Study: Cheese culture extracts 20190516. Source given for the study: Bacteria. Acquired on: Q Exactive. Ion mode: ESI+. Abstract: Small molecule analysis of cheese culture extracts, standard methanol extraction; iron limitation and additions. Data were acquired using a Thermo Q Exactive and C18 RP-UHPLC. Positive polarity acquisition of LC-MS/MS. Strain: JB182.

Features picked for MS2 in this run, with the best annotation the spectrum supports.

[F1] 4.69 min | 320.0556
# s (>50%)
276.0659 [C17H10NO3+ (loss of CO2)] 320.0558 [C18H10NO5+ (precursor)]
# m (10-50%)
302.0450
# w (<10%)
218.0604 246.0549 248.0705 274.0503 292.0609 [C17H10NO4+ (loss of CO)]
Result: Ion C18H10NO5+, likely [M+H]+ of C18H9NO5; structure open. Estimated probability 0.86.

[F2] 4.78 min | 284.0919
# s (>50%)
238.0866 [C15H12NO2+ (loss of CH2O2)]
# m (10-50%)
91.0544 [C7H7+ (loss of C9H7NO4)] 132.0446 [C8H6NO+ (loss of C8H8O3)] 220.0760 [C15H10NO+ (loss of CH2O2 + H2O)] 222.0918 [C15H12NO+ (loss of CH2O3)]
# w (<10%)
84.0446 [C4H6NO+] 102.0551 [C4H8NO2+ (loss of C12H6O2)] 105.0338 120.0447 130.0502 [C5H8NO3+ (loss of C11H6O)] 194.0974 210.0915 [C14H12NO+ (loss of C2H2O3)] 266.0813 [C16H12NO3+ (loss of H2O)] 284.0912 [C16H14NO4+ (precursor)]
Result: Ion C16H14NO4+, likely [M+H]+ of C16H13NO4; structure open. Estimated probability 0.96.

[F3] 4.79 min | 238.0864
# s (>50%)
91.0544 [C7H7+ (loss of C8H5NO2)] 238.0867 [C15H12NO2+ (precursor)]
# m (10-50%)
84.0810 132.0446 [C8H6NO+ (loss of C7H6O)] 220.0761 [C15H10NO+ (loss of H2O)]
# w (<10%)
105.0339 [C7H5O+ (loss of C8H7NO)] 120.0444 [C7H6NO+ (loss of C8H6O)] 182.0967 194.0971 210.0923 [C14H12NO+ (loss of CO)]
Result: Composition C15H12NO2+; not identified further. Estimated probability 1.00.

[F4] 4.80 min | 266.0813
# s (>50%)
220.0760 [C15H10NO+ (loss of CH2O2)] 222.0918 [C15H12NO+ (loss of CO2)] 238.0866 [C15H12NO2+ (loss of CO)]
# m (10-50%)
91.0544 [C7H7+ (loss of C9H5NO3)] 266.0804 [C16H12NO3+ (precursor)]
# w (<10%)
120.0444 [C7H6NO+ (loss of C9H6O2)] 132.0445 [C8H6NO+ (loss of C8H6O2)] 155.9740 165.0706 192.0809 194.0971 [C14H12N+ (loss of C2O3)] 210.0730 210.0918 248.0688
Result: Composition C16H12NO3+; not identified further. Estimated probability 0.99.

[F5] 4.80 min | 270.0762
# s (>50%)
132.0445 [C8H6NO+ (loss of C7H6O3)] 198.0916 [C13H12NO+ (loss of C2O3)] 224.0710 [C14H10NO2+ (loss of CH2O2)] 270.0764 [C15H12NO4+ (precursor)]
# m (10-50%)
176.0345 [C9H6NO3+ (loss of C6H6O)] 242.0814 [C14H12NO3+ (loss of CO)] 252.0659 [C15H10NO3+ (loss of H2O)]
# w (<10%)
104.0496 [C7H6N+ (loss of C8H6O4)] 134.0366 196.0760 [C13H10NO+ (loss of C2H2O3)] 210.0553 [C13H8NO2+ (loss of C2H4O2)] 226.0866 [C14H12NO2+ (loss of CO2)]
Result: Composition C15H12NO4+; not identified further. Estimated probability 1.00.

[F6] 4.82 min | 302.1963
# s (>50%)
130.0500 [C5H8NO3+ (loss of C10H20O2)] 148.0606 [C5H10NO4+ (*NC(CCC(=O)O)C(=O)O)]
# m (10-50%)
71.0859 [C5H11+ (*CCCCC)] 84.0446 [C4H6NO+] 102.0551 [C4H8NO2+]
# w (<10%)
57.0704 [C4H9+ (*CCCC)] 81.0701 [C6H9+] 85.1013 [C6H13+ (*CCCCCC)] 95.0856 [C7H11+] 155.1432 [C10H19O+ (*C(=O)CCCCCCCCC)]
Result: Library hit: Glu-C10:0; C15H27NO5; [M+H]+; CCCCCCCCCC(=O)NC(CCC(=O)O)C(=O)O.

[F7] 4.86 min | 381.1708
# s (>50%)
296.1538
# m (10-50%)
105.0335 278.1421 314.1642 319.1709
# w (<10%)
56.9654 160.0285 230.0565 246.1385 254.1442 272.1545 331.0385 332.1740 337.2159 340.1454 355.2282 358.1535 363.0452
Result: Unassigned.

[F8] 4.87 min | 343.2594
# s (>50%)
126.0915 [C7H12NO+]
# m (10-50%)
84.0810 [C5H10N+] 189.1235 [C8H17N2O3+ (loss of C10H18O)]
# w (<10%)
143.1181 [C7H15N2O+] 325.2492 343.2595 [C18H35N2O4+ (precursor)]
Result: Ion C18H35N2O4+, likely [M+H]+ of C18H34N2O4; structure open. Class: Carboxylic acids and derivatives. Estimated probability 1.00.
Ranked candidates for C18H34N2O4 [M+H]+: CCCCCCCCCC(=O)NC(CCCCNC(C)=O)C(=O)O (in silico) (0.17); CCCCCCCCCC(=O)NCCCCC(NC(C)=O)C(=O)O (in silico) (0.06); none of these (0.77)

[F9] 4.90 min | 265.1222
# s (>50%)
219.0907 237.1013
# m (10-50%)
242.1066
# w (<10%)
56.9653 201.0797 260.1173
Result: Not annotated.

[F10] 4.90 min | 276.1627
# s (>50%)
104.0529 [C4H10NS+ (loss of C9H16O3)] 150.0585 [C5H12NO2S+ (*NC(CCSC)C(=O)O)]
# m (10-50%)
56.0500 [C3H6N+] 57.0704 [C4H9+ (*CCCC)] 127.1120 [C8H15O+ (*C(=O)CCCCCCC)] 133.0318 [C5H9O2S+ (*C(CCSC)C(=O)O)] 172.1122 228.1600 [C12H22NO3+ (loss of CH4S)]
# w (<10%)
61.0112 [C2H5S+] 67.0548 [C5H7+] 91.8692 102.0550 [C4H8NO2+ (loss of C9H18OS)] 130.0655 144.0808 182.1540 [C11H20NO+ (loss of C2H6O2S)] 230.1579 [C12H24NOS+ (loss of CH2O2)] 258.0225 276.1628 [C13H26NO3S+ (precursor)]
Result: Putatively Met-C8:0 (C13H25NO3S, [M+H]+): CCCCCCCC(=O)NC(CCSC)C(=O)O Isomers are not excluded.

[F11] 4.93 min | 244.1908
# s (>50%)
72.0812 [C4H10N+ (loss of C9H16O3)] 118.0864 [C5H12NO2+ (loss of C8H14O)]
# m (10-50%)
57.0704 [C4H9+ (loss of C9H17NO3)]
# w (<10%)
55.0548 109.1014 127.1119 [C8H15O+ (loss of C5H11NO2)] 198.1855 [C12H24NO+ (loss of CH2O2)]
Result: Ion C13H26NO3+, likely [M+H]+ of C13H25NO3; structure open. Class: Carboxylic acids and derivatives. Estimated probability 1.00.
Ranked candidates for C13H25NO3 [M+H]+: 2-(octanoylamino)pentanoic acid, CCCCCCCC(=O)NC(CCC)C(=O)O (0.43); Val-C8:0, CCCCCCCC(=O)NC(C(=O)O)C(C)C (0.11); none of these (0.46)

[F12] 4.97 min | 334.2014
# s (>50%)
136.0759 [C8H10NO+ (loss of C11H18O3)] 165.0549 [C9H9O3+ (loss of C10H19NO)] 182.0813 [C9H12NO3+ (loss of C10H16O)]
# m (10-50%)
135.1168 [C10H15+ (loss of C9H13NO4)]
# w (<10%)
67.0549 79.0546 81.0703 93.0703 [C7H9+] 97.0650 107.0861 [C8H11+] 119.0498 [C8H7O+] 123.0446 [C7H7O2+] 147.0446 288.1973 334.2036 [C19H28NO4+ (precursor)]
Result: Ion C19H28NO4+, likely [M+H]+ of C19H27NO4; structure open. Class: Carboxylic acids and derivatives. Estimated probability 0.98.
